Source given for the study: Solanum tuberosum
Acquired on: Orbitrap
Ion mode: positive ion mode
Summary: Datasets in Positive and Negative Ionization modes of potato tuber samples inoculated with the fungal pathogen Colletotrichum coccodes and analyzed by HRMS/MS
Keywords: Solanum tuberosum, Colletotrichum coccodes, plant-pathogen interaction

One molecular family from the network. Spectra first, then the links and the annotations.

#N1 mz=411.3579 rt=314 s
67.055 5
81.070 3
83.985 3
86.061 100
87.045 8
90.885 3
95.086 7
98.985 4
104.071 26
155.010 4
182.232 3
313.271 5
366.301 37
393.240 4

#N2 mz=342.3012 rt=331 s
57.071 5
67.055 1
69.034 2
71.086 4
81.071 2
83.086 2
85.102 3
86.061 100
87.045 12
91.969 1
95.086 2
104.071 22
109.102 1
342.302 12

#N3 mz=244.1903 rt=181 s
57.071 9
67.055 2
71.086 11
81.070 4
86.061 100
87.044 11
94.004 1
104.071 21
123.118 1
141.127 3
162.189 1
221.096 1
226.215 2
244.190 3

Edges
N2 - N3: 98.111 (+C7H14)
N1 - N2: 69.057 (+C4H7N)

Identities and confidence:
N3: [M+H]+, C13H25NO3, O=C(CCCCCCCC)NCCCC(=O)O, C9:0 GABA [level 2] Regioisomers cannot be ruled out by MS2.
N2: Putatively GABA-C16:0 (C20H39NO3, [M+H]+): C(CCCCCCCCC)CCCCCC(=O)NCCCC(=O)O The isomer N-Stearoylglycine fits about as well.
N1: Ion C24H47N2O3+; neutral C24H46N2O3, RDBE 3; structure open.
